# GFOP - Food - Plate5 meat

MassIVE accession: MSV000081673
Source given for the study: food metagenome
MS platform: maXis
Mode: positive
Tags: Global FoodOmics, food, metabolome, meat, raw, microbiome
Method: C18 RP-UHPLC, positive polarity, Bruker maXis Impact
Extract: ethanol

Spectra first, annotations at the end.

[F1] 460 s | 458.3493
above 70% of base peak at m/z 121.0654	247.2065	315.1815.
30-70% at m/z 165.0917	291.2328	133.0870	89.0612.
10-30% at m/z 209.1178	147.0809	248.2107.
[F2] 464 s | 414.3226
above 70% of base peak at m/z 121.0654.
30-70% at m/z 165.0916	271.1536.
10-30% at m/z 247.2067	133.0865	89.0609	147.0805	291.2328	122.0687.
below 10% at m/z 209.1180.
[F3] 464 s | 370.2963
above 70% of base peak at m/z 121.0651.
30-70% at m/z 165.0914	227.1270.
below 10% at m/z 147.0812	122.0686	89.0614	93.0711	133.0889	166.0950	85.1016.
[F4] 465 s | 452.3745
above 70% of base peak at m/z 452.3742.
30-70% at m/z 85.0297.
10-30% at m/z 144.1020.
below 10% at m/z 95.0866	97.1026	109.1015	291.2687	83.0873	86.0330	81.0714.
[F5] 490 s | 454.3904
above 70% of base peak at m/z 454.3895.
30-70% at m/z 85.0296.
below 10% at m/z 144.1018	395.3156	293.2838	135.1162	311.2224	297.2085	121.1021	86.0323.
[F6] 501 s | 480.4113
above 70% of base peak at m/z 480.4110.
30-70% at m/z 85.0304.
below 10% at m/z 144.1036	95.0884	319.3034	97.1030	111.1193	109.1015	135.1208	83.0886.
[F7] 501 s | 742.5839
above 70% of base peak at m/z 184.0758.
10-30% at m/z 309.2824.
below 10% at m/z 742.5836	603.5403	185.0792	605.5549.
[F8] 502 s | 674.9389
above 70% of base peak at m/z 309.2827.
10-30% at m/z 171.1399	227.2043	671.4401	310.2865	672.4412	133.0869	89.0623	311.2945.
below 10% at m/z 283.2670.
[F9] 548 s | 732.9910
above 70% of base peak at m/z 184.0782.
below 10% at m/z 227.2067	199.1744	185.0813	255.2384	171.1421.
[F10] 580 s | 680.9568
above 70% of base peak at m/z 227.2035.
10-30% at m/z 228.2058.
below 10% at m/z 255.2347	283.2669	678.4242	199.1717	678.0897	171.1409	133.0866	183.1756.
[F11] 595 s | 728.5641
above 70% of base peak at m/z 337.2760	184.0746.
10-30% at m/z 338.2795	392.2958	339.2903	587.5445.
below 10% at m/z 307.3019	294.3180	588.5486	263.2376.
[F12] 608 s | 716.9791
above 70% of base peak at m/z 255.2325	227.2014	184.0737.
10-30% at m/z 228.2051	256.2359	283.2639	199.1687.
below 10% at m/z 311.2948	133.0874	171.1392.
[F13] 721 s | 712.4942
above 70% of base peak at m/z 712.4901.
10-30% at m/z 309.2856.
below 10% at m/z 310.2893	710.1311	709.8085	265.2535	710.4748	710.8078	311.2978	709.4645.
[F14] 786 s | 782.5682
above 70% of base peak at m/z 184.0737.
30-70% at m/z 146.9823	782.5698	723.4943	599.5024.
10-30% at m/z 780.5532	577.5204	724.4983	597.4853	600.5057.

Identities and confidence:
F1 (458.3493): The ion is C25H48NO6+. This ion alone may not settle the call.
Peak assignments: 121.0654: C8H9O+ | 147.0809: C10H11O+ | 165.0917: C10H13O2+ | 209.1178: C12H17O3+ | 247.2065: C17H27O+ | 315.1815: C16H27O6+ (loss of C9H21N)
F2 (414.3226): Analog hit: MG 18:3 | [M+NH4]+ | delta +44.0262 | +C2H4O. (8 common, 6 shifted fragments) Formula C23H40O5, [M+NH4]+. The scaffold is a hypothesis.
Peak assignments: 121.0654: C8H9O+ | 147.0805: C10H11O+ | 165.0916: C10H13O2+ | 209.1180: C12H17O3+ | 271.1536: C14H23O5+ (loss of C9H21N)
F3 (370.2963): Ion C21H40NO4+, likely [M+NH4]+ of C21H36O4; structure open.
Possible structures for C21H36O4 [M+NH4]+ (probability): CCCCCCC(C)(C)c1ccc(OCCOCCOCCO)cc1: 0.29 | not listed: 0.71
Peak assignments: 85.1016: C6H13+ | 93.0711: C7H9+ | 121.0651: C8H9O+ | 147.0812: C10H11O+ | 165.0914: C10H13O2+ | 227.1270: C12H19O4+ (loss of C9H21N)
F4 (452.3745): Level 3: CAR 20:2 | C27H49NO4 | [M+H]+.
Peak assignments: 85.0297: C4H5O2+ | 95.0866: C7H11+ | 97.1026: C7H13+ | 109.1015: C8H13+ | 144.1020: C7H14NO2+ | 452.3742: precursor
F5 (454.3904): acylcarnitine; CAR 20:1; C27H51NO4; [M+H]+.
Peak assignments: 85.0296: C4H5O2+ | 121.1021: C9H13+ | 135.1162: C10H15+ | 144.1018: C7H14NO2+ | 293.2838: C20H37O+ (loss of C7H15NO3) | 297.2085: C17H29O4+ (loss of C10H23N) | 311.2224: C18H31O4+ (loss of C9H21N) | 395.3156: C24H43O4+ (loss of C3H9N) | 454.3895: precursor
F6 (480.4113): The ion is C29H54NO4+.
Peak assignments: 85.0304: C4H5O2+ | 97.1030: C7H13+ | 109.1015: C8H13+ | 144.1036: C7H14NO2+ | 319.3034: C22H39O+ (loss of C7H15NO3) | 480.4110: precursor
F7 (742.5839): Ion C42H81NO7P+, likely [M+H]+ of C42H80NO7P; structure open.
Peak assignments: 309.2824: C20H37O2+ | 603.5403: C39H71O4+ (loss of C3H10NO3P) | 742.5836: precursor
F8 (674.9389): No confident match or formula.
F9 (732.9910): Not annotated.
F10 (680.9568): Unknown.
F11 (728.5641): The ion is C41H79NO7P+. Class: Glycerophospholipids.
Peak assignments: 263.2376: C18H31O+ | 294.3180: C20H40N+ | 307.3019: C21H39O+ | 337.2760: C21H37O3+ | 339.2903: C21H39O3+ | 587.5445: C39H71O3+ (loss of C2H8NO4P)
F12 (716.9791): Not annotated.
F13 (712.4942): No confident match or formula.
F14 (782.5682): The ion is C42H82NNaO8P+.
Peak assignments: 146.9823: C2H5NaO4P+ | 723.4943: C39H73NaO8P+ (loss of C3H9N) | 782.5698: precursor
